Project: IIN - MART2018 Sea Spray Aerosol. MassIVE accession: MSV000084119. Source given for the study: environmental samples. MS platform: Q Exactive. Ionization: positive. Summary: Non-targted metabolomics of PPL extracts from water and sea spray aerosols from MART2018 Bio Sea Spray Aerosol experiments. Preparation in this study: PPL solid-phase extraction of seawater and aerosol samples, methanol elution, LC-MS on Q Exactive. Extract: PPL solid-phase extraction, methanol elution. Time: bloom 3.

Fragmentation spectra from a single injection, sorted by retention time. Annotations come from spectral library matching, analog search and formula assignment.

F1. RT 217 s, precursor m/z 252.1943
strong, over 30%: 154.1216 [C9H16NO+ loss of C6H10O], 252.1943 [precursor]
medium, 5 to 30%: 96.0802 [C6H10N+], 170.1165 [C9H16NO2+ loss of C6H10], 187.9156, 205.9259, 209.1249, 234.1839 [C15H24NO+ loss of H2O]
weak, up to 5%: 119.0848, 148.9758, 152.1060, 163.1106 [C11H15O+ loss of C4H11NO], 188.0696, 193.1214 [C12H17O2+ loss of C3H9N], 211.0951, 216.0648, 217.1057, 234.0746
Annotation: Ion formula C15H26NO2+; adduct and structure open. Confidence 0.99.

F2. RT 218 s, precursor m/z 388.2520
strong, over 30%: 89.0592 [C4H9O2+ (*CCOCCO)], 133.0851 [C6H13O3+ (*CCOCCOCCO)], 371.2252 [C16H35O9+ loss of NH3]
medium, 5 to 30%: 86.0959, 87.0437 [C4H7O2+], 177.1111 [C8H17O4+ (*CCOCCOCCOCCO)]
weak, up to 5%: 107.0698, 131.0694, 221.1376, 283.1740 [C12H27O7+ (*OCCOCCOCCOCCOCCOCCO)], 324.2626, 327.1992
Annotation: Best structure, with high confidence: Octaethylene glycol, OCCOCCOCCOCCOCCOCCOCCOCCO (C16H34O9, [M+NH4]+). Confidence 0.90.
Ranked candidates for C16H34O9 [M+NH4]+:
  Octaethylene glycol, OCCOCCOCCOCCOCCOCCOCCOCCO (0.90)
  not listed (0.10)

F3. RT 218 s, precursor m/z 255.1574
strong, over 30%: 85.0279 [C4H5O2+], 97.0642 [C6H9O+], 109.1005 [C8H13+], 153.1264 [C10H17O+], 255.1574 [precursor]
medium, 5 to 30%: 101.0591 [C5H9O2+], 119.0847 [C9H11+], 133.1003 [C10H13+], 135.1160 [C10H15+], 137.0952 [C9H13O+], 179.1056 [C11H15O2+ loss of C3H8O2], 181.0847 [C10H13O3+ loss of C4H10O], 201.1256 [C14H17O+ loss of 3 H2O], 219.1366 [C14H19O2+ loss of 2 H2O], 237.1469 [C14H21O3+ loss of H2O]
weak, up to 5%: 95.0850 [C7H11+], 107.0848 [C8H11+], 127.0382 [C6H7O3+]
Annotation: Ion formula C14H23O4+; adduct and structure open. Confidence 0.99.

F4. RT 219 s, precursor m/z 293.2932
strong, over 30%: 154.1580 [C10H20N+], 222.2203 [C15H28N+ loss of C4H9N], 293.2933 [precursor]
medium, 5 to 30%: 84.0803 [C5H10N+], 86.0959 [C5H12N+], 138.1268 [C9H16N+], 140.1424 [C9H18N+], 152.1424 [C10H18N+], 155.1532 [C9H19N2+], 215.1413, 223.2156 [C14H27N2+ loss of C5H10], 225.2310 [C14H29N2+ loss of C5H8], 233.1521
weak, up to 5%: 98.0955, 148.1110 [C10H14N+], 191.1420, 197.1310, 208.2048 [C14H26N+ loss of C5H11N]
Annotation: Ion formula C19H37N2+; adduct and structure open. Confidence 1.00.

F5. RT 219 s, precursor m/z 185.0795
strong, over 30%: 84.9593, 97.0642 [C6H9O+ loss of C3H4O3], 125.0589 [C7H9O2+ loss of C2H4O2], 185.0797 [precursor]
medium, 5 to 30%: 102.9696, 107.0849 [C8H11+ loss of CH2O4], 111.0434 [C6H7O2+ loss of C3H6O2], 114.9556, 115.0747 [C6H11O2+ loss of C3H2O2], 116.9712, 117.9790, 120.9800, 121.1004, 125.0952, 132.9660, 139.0744 [C8H11O2+ loss of CH2O2], 143.9958, 162.0063
Annotation: Ion formula C9H13O4+; adduct and structure open. Confidence 0.99.

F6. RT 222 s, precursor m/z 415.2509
strong, over 30%: 89.0592 [C4H9O2+], 133.0851 [C6H13O3+]
medium, 5 to 30%: 87.0436 [C4H7O2+], 177.1109 [C8H17O4+]
weak, up to 5%: 107.0696 [C4H11O3+], 397.2904, 415.2525 [precursor]
Annotation: [M+H]+ of C18H38O10. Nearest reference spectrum Nonaethylene glycol, OCCOCCOCCOCCOCCOCCOCCOCCOCCO; the fit is partial, so an isomer is as likely.

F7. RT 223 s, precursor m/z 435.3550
strong, over 30%: 417.3449 [C26H45N2O2+ loss of H2O], 435.3553 [precursor]
medium, 5 to 30%: 264.2304 [C17H30NO+], 382.3083 [C26H40NO+ loss of 2 H2O + NH3], 399.3345 [C26H43N2O+ loss of 2 H2O], 400.3185 [C26H42NO2+ loss of H2O + NH3]
weak, up to 5%: 81.0695, 86.0961, 89.0592, 96.0803 [C6H10N+], 97.0642, 136.1111 [C9H14N+], 140.1059, 153.1133, 154.1216, 246.2200 [C17H28N+], 262.2147, 381.3241 [C26H41N2+ loss of 3 H2O]
Annotation: Ion C26H47N2O3+, likely [M+H]+ of C26H46N2O3; structure open. Confidence 0.87.
Ranked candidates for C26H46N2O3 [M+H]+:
  NCCC1CC(O)CCC1C=CC1CC(O)CC(C=CC2CCC(O)CC2CCN)C1 (0.16)
  OC12CCCCC3CCN4CCCC(CCCCCCC5CCN(CCC1)C2O5)C4O3 (in silico) (0.03)
  not listed (0.81)

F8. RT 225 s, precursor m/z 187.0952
strong, over 30%: 95.0849 [C7H11+ loss of C2H4O4], 123.0796 [C8H11O+ loss of CH2O2 + H2O]
medium, 5 to 30%: 79.0539 [C6H7+], 81.0695 [C6H9+], 105.0692 [C8H9+ loss of CH6O4], 141.0900 [C8H13O2+ loss of CH2O2], 151.0744 [C9H11O2+ loss of 2 H2O], 169.0850 [C9H13O3+ loss of H2O], 187.0954 [precursor]
weak, up to 5%: 90.9471, 123.9444, 128.9497, 146.9604, 163.9391, 181.9496
Annotation: Ion C9H15O4+, likely [M+H]+ of C9H14O4; structure open. Confidence 0.82.

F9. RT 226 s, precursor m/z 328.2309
strong, over 30%: 89.0592 [C4H9O2+], 133.0850 [C6H13O3+], 311.2042 [C14H31O7+ loss of NH3]
medium, 5 to 30%: 87.0436 [C4H7O2+], 103.0747 [C5H11O2+], 147.1005 [C7H15O3+], 177.1110 [C8H17O4+], 191.1266, 195.1214 [C8H19O5+]
weak, up to 5%: 101.0591, 107.0695, 151.0958, 205.1417, 209.1366 [C9H21O5+], 230.1271, 253.1630 [C11H25O6+ loss of C3H9NO]
Annotation: Ion C14H34NO7+, likely [M+NH4]+ of C14H30O7; structure open. Class: Organooxygen compounds. Confidence 1.00.
Ranked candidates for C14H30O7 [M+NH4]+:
  OCCCOCCOCCOCCOCCOCCCO (0.10)
  OCCCOCCCOCCOCCOCCOCCO (in silico) (0.05)
  CC(O)COC(C)COCCOCCOCCOCCO (in silico) (0.04)
  not listed (0.81)

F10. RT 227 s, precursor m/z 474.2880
strong, over 30%: 87.0436 [C4H7O2+], 89.0592 [C4H9O2+], 103.0383 [C4H7O3+], 133.0850 [C6H13O3+], 429.2298 [C18H37O11+ loss of C2H7N], 474.2886 [precursor]
medium, 5 to 30%: 86.0960, 131.0694 [C6H11O3+], 147.0641 [C6H11O4+], 175.0955 [C8H15O4+], 177.1111 [C8H17O4+], 191.0899 [C8H15O5+], 235.1161 [C10H19O6+]
weak, up to 5%: 103.0748 [C5H11O2+], 163.0955 [C7H15O4+], 207.1208 [C9H19O5+], 221.1365 [C10H21O5+], 383.2247 [C17H35O9+ loss of C3H9NO2]
Annotation: Ion C20H44NO11+, likely [M+NH4]+ of C20H40O11; structure open. Confidence 0.97.
Ranked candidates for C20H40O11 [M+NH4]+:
  CCOC(=O)COCCOCCOCCOCCOCCOCCOCCOCCO (in silico) (0.19)
  not listed (0.81)

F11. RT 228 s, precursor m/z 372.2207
strong, over 30%: 89.0592 [C4H9O2+], 133.0850 [C6H13O3+], 210.1475 [C12H20NO2+], 327.1991 [C14H31O8+ loss of CH3NO]
medium, 5 to 30%: 100.1112, 128.0697, 177.1109 [C8H17O4+], 182.1526 [C11H20NO+], 205.1058, 228.1579 [C12H22NO3+], 337.2107, 354.2347, 355.1940 [C15H31O9+ loss of NH3]
weak, up to 5%: 87.0436 [C4H7O2+], 227.1744, 239.1469 [C10H23O6+], 283.1734 [C12H27O7+ loss of C3H7NO2], 355.2265
Annotation: Ion formula C15H34NO9+; adduct and structure open. Class: Carboxylic acids and derivatives. Confidence 0.97.

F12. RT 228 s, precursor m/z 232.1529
strong, over 30%: 86.0958 [C5H12N+], 101.0227 [C4H5O3+], 128.0696 [C6H10NO2+], 174.0899, 196.1320 [C11H18NO2+ loss of 2 H2O], 214.1414 [C11H20NO3+ loss of H2O]
medium, 5 to 30%: 81.0696 [C6H9+], 82.0648 [C5H8N+], 95.0484 [C6H7O+], 95.0850 [C7H11+], 100.0388 [C4H6NO2+], 114.1270 [C7H16N+], 132.1009 [C6H14NO2+], 133.1001 [C10H13+ loss of CH9NO4], 168.1009 [C9H14NO2+ loss of C2H8O2], 179.1053 [C11H15O2+ loss of 2 H2O + NH3], 186.1112 [C9H16NO3+ loss of C2H6O], 215.1262 [C11H19O4+ loss of NH3]
Annotation: Ion formula C11H22NO4+; adduct and structure open. Confidence 0.98.

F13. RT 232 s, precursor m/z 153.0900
strong, over 30%: 79.0539 [C6H7+ loss of C3H6O2], 107.0848 [C8H11+ loss of CH2O2], 125.0953 [C8H13O+ loss of CO], 135.0795 [C9H11O+ loss of H2O], 153.0900 [precursor]
medium, 5 to 30%: 81.0695 [C6H9+ loss of C3H4O2], 89.0014, 91.0537 [C7H7+ loss of C2H6O2], 93.0693 [C7H9+ loss of C2H4O2], 95.0486 [C6H7O+ loss of C3H6O], 97.1005 [C7H13+ loss of C2O2], 109.0641 [C7H9O+ loss of C2H4O], 111.0797 [C7H11O+ loss of C2H2O], 117.0690 [C9H9+ loss of 2 H2O]
weak, up to 5%: 80.0573, 98.0066, 111.9676, 112.0173
Annotation: Ion formula C9H13O2+; adduct and structure open. May be an in-source fragment. Confidence 1.00.

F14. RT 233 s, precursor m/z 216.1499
strong, over 30%: 134.0721 [C6H13ClN+ loss of C6H10], 216.1500 [precursor]
medium, 5 to 30%: 81.0695 [C6H9+], 83.0851 [C6H11+]
weak, up to 5%: 98.0957 [C6H12N+]
Annotation: Ion C12H23ClN+, likely [M+H]+ of C12H22ClN; structure open. Confidence 0.99.
Ranked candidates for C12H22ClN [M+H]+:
  2-chloro-N-cyclohexylcyclohexan-1-amine, ClC1CCCCC1NC1CCCCC1 (0.36)
  4-chloro-N-cyclohexylcyclohexan-1-amine, ClC1CCC(NC2CCCCC2)CC1 (0.06)
  N-[(3-chlorocyclopentyl)methyl]cyclohexanamine, ClC1CCC(CNC2CCCCC2)C1 (0.05)
  N-[(2-chlorocyclopentyl)methyl]cyclohexanamine, ClC1CCCC1CNC1CCCCC1 (0.04)
  not listed (0.49)

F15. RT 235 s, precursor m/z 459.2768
strong, over 30%: 89.0592 [C4H9O2+ (*CCOCCO)], 133.0851 [C6H13O3+ (*CCOCCOCCO)]
medium, 5 to 30%: 87.0436 [C4H7O2+], 177.1111 [C8H17O4+ (*CCOCCOCCOCCO)]
weak, up to 5%: 86.0960, 107.0696, 131.0695
Annotation: Best structure, with high confidence: decaethylene glycol, OCCOCCOCCOCCOCCOCCOCCOCCOCCOCCO (C20H42O11, [M+H]+). Confidence 0.92.
Ranked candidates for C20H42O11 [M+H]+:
  decaethylene glycol, OCCOCCOCCOCCOCCOCCOCCOCCOCCOCCO (0.92)
  not listed (0.08)

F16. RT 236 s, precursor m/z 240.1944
strong, over 30%: 104.0699 [C4H10NO2+], 172.1321 [C9H18NO2+ loss of C5H8], 240.1944 [precursor]
medium, 5 to 30%: 86.0595 [C4H8NO+], 87.0435 [C4H7O2+], 98.0595 [C5H8NO+], 116.0698 [C5H10NO2+], 170.1165 [C9H16NO2+ loss of C5H10]
weak, up to 5%: 84.0803, 98.0958, 102.0543, 154.1214
Annotation: Ion formula C14H26NO2+; adduct and structure open. Confidence 1.00.

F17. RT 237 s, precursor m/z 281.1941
strong, over 30%: 89.0592 [C4H9O2+], 103.0747 [C5H11O2+]
medium, 5 to 30%: 85.0643 [C5H9O+], 87.0435 [C4H7O2+], 95.0483 [C6H7O+], 101.0592 [C5H9O2+], 107.0696 [C4H11O3+], 109.0641 [C7H9O+], 117.0902 [C6H13O2+], 147.1006 [C7H15O3+], 161.1166 [C8H17O3+], 165.1112 [C7H17O4+], 205.1420 [C10H21O4+ loss of C3H8O2], 223.1535 [C10H23O5+ loss of C3H6O], 263.1259, 281.1963 [precursor]
weak, up to 5%: 137.0589 [C8H9O2+], 221.1152
Annotation: Ion C13H29O6+, likely [M+H]+ of C13H28O6; structure open. Class: Organooxygen compounds. Confidence 0.97.

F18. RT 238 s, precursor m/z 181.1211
strong, over 30%: 83.0487 [C5H7O+ loss of C6H10O], 125.0589 [C7H9O2+ loss of C4H8], 163.1106 [C11H15O+ loss of H2O], 181.1210 [precursor]
medium, 5 to 30%: 95.0485 [C6H7O+ loss of C5H10O], 97.0641 [C6H9O+ loss of C5H8O], 107.0848 [C8H11+ loss of C3H6O2], 121.1003 [C9H13+ loss of C2H4O2], 145.1002 [C11H13+ loss of 2 H2O]
weak, up to 5%: 79.0539, 81.0331, 81.0695, 93.0693 [C7H9+ loss of C4H8O2], 121.0639, 125.0950 [C8H13O+ loss of C3H4O], 135.0795, 135.1158 [C10H15+ loss of CH2O2], 153.0900
Annotation: Ion C11H17O2+, likely [M+H]+ of C11H16O2; structure open. Confidence 0.96.
Ranked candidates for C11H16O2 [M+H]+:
  3-methyl-1-(7-oxabicyclo[2.2.1]heptan-2-yl)but-2-en-1-one, CC(C)=CC(=O)C1CC2CCC1O2 (0.10)
  2,2-dimethyl-5,6,7,8-tetrahydro-3H-chromen-4-one, CC1(C)CC(=O)C2=C(CCCC2)O1 (0.06)
  CC(C)=CC(=O)CC1CCCC1=O (in silico) (0.03)
  not listed (0.81)

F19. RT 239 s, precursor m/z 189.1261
strong, over 30%: 171.1157 [C13H15+ loss of H2O], 189.1261 [precursor]
medium, 5 to 30%: 119.0847 [C9H11+ loss of C4H6O], 145.1002 [C11H13+ loss of C2H4O], 147.1158 [C11H15+ loss of C2H2O], 156.0924 [C12H12+•], 159.1158 [C12H15+ loss of CH2O]
weak, up to 5%: 83.0851, 84.0884, 105.0692 [C8H9+ loss of C5H8O], 117.0691, 126.0988, 131.0845 [C10H11+ loss of C3H6O], 133.0640, 133.1004 [C10H13+ loss of C3H4O], 143.0845 [C11H11+ loss of C2H6O], 147.0796 [C10H11O+ loss of C3H6], 174.1027
Annotation: Ion formula C13H17O+; adduct and structure open. Confidence 1.00.

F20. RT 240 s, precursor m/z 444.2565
strong, over 30%: 96.0802 [C6H10N+]
medium, 5 to 30%: 79.0540 [C6H7+], 94.0646 [C6H8N+], 101.0591 [C5H9O2+], 114.0906 [C6H12NO+], 426.2456 [C22H36NO7+ loss of H2O], 444.2567 [precursor]
weak, up to 5%: 81.0569, 86.0960, 89.0592, 97.0641
Annotation: Best ion formula, uncertain: C22H38NO8+. Confidence 0.55.

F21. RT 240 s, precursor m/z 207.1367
strong, over 30%: 85.0279 [C4H5O2+], 123.1160 [C9H15+ loss of C4H4O2], 207.1372 [precursor]
medium, 5 to 30%: 81.0695 [C6H9+], 105.0692 [C8H9+], 107.0848 [C8H11+], 109.0641 [C7H9O+ loss of C6H10O], 109.1004 [C8H13+ loss of C5H6O2], 119.0848 [C9H11+ loss of C4H8O2], 121.1003 [C9H13+ loss of C4H6O2], 123.0797 [C8H11O+ loss of C5H8O], 125.0588 [C7H9O2+ loss of C6H10], 145.1002 [C11H13+ loss of C2H6O2], 147.0795 [C10H11O+ loss of C3H8O], 147.1158 [C11H15+ loss of C2H4O2], 149.0951 [C10H13O+ loss of C3H6O], 189.1261 [C13H17O+ loss of H2O], 192.1493
Annotation: Ion formula C13H19O2+; adduct and structure open. Confidence 1.00.

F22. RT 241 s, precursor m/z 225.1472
strong, over 30%: 85.0279 [C4H5O2+], 123.1160 [C9H15+]
medium, 5 to 30%: 81.0695 [C6H9+], 109.1004 [C8H13+], 121.1003 [C9H13+], 125.0588 [C7H9O2+], 149.0952 [C10H13O+ loss of C3H8O2], 189.1261 [C13H17O+ loss of 2 H2O], 207.1366 [C13H19O2+ loss of H2O], 225.1468 [precursor]
weak, up to 5%: 95.0849, 107.0847 [C8H11+], 109.0641, 119.0847, 147.0794, 147.1158, 151.0743, 165.1263
Annotation: Ion formula C13H21O3+; adduct and structure open. Confidence 1.00.

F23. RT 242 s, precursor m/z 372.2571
strong, over 30%: 89.0592 [C4H9O2+], 133.0851 [C6H13O3+]
medium, 5 to 30%: 87.0436 [C4H7O2+], 103.0747 [C5H11O2+], 147.1006 [C7H15O3+], 177.1111 [C8H17O4+], 191.1266 [C9H19O4+], 239.1481 [C10H23O6+], 355.2303 [C16H35O8+ loss of NH3], 372.2516
weak, up to 5%: 101.0592, 107.0696, 131.0694, 151.0954, 195.1212, 235.1521, 253.1622, 297.1888 [C13H29O7+ loss of C3H9NO]
Annotation: Ion C16H38NO8+, likely [M+NH4]+ of C16H34O8; structure open. Confidence 0.98.
Ranked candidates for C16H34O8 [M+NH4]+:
  COCCOCCOCCOCCOCCOCCOCCOC (0.08)
  CC(O)COC(C)COCCOCCOCCOCCOCCO (in silico) (0.06)
  OCCCOCCOCCOCCOCCOCCOCCCO (0.04)
  not listed (0.82)

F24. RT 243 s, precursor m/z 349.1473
strong, over 30%: 117.0538 [C5H9O3+]
medium, 5 to 30%: 113.0590 [C6H9O2+], 159.0641 [C7H11O4+], 173.0798 [C8H13O4+], 191.0900 [C8H15O5+], 233.1004 [C10H17O6+]
weak, up to 5%: 75.0438 [C3H7O2+], 85.0279, 131.0691 [C6H11O3+]
Annotation: Best ion formula, uncertain: C15H25O9+. Confidence 0.85.

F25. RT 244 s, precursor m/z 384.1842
strong, over 30%: 117.0538 [C5H9O3+], 233.1005 [C10H17O6+]
medium, 5 to 30%: 113.0589 [C6H9O2+], 159.0643 [C7H11O4+], 171.0641 [C8H11O4+], 173.0798 [C8H13O4+], 191.0900 [C8H15O5+], 349.1472 [C15H25O9+ loss of H2O + NH3]
weak, up to 5%: 75.0438, 85.0280, 131.0695, 229.1053, 289.1264
Annotation: Ion C15H30NO10+, likely [M+NH4]+ of C15H26O10; structure open. Confidence 1.00.
Ranked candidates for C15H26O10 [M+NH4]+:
  CC(=O)OCC(O)COCC(COCC(O)COC(C)=O)OC(C)=O (0.13)
  not listed (0.87)

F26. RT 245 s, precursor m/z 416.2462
strong, over 30%: 89.0592 [C4H9O2+], 133.0850 [C6H13O3+]
medium, 5 to 30%: 87.0435 [C4H7O2+], 143.0695 [C7H11O3+], 177.1109 [C8H17O4+], 205.1055 [C9H17O5+], 283.1736 [C12H27O7+], 371.2253 [C16H35O9+ loss of CH3NO], 399.2202 [C17H35O10+ loss of NH3]
weak, up to 5%: 86.0959, 99.0435, 107.0695 [C4H11O3+], 117.0542, 161.0795, 221.1366, 239.1473, 327.1994
Annotation: Ion C17H38NO10+, likely [M+NH4]+ of C17H34O10; structure open. Confidence 0.93.
Ranked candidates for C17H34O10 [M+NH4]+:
  O=COCCOCCOCCOCCOCCOCCOCCOCCO (in silico) (0.20)
  not listed (0.80)

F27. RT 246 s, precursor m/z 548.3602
strong, over 30%: 89.0592 [C4H9O2+], 133.0850 [C6H13O3+]
medium, 5 to 30%: 87.0436 [C4H7O2+], 177.1110 [C8H17O4+], 503.3026 [C22H47O12+ loss of C2H7N], 548.3614 [precursor]
weak, up to 5%: 107.0696, 131.0694 [C6H11O3+], 175.0954, 221.1368 [C10H21O5+], 283.1732, 459.2761
Annotation: Ion C24H54NO12+, likely [M+NH4]+ of C24H50O12; structure open. Confidence 0.95.
Ranked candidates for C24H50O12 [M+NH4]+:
  CCOCCOCCOCCOCCOCCOCCOCCOCCOCCOCCOCCO (in silico) (0.13)
  not listed (0.87)

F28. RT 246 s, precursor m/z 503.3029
strong, over 30%: 89.0592 [C4H9O2+ (*CCOCCO)], 133.0850 [C6H13O3+ (*CCOCCOCCO)]
medium, 5 to 30%: 87.0436 [C4H7O2+], 177.1110 [C8H17O4+ (*CCOCCOCCOCCO)]
weak, up to 5%: 107.0696 [C4H11O3+ (*OCCOCCO)], 131.0693 [C6H11O3+]
Annotation: Putatively undecaethylene glycol (C22H46O12, [M+H]+): OCCOCCOCCOCCOCCOCCOCCOCCOCCOCCOCCO Possibly an in-source product of F27.

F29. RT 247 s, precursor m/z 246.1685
strong, over 30%: 109.1005 [C8H13+], 155.1056 [C9H15O2+ loss of C3H9NO2], 172.1321 [C9H18NO2+ loss of C3H6O2], 173.1161 [C9H17O3+ loss of C3H7NO], 229.1421 [C12H21O4+ loss of NH3]
medium, 5 to 30%: 81.0696 [C6H9+], 93.0694 [C7H9+], 95.0849 [C7H11+], 119.0847 [C9H11+], 121.1004 [C9H13+], 137.0953 [C9H13O+], 139.1108 [C9H15O+], 154.1217 [C9H16NO+ loss of C3H8O3], 156.1373 [C9H18NO+ loss of C3H6O3], 166.0854 [C9H12NO2+ loss of C3H12O2], 169.0851 [C9H13O3+ loss of C3H11NO], 174.1478 [C9H20NO2+ loss of C3H4O2], 182.1159 [C10H16NO2+ loss of C2H8O2]
Annotation: Ion formula C12H24NO4+; adduct and structure open. Confidence 1.00.
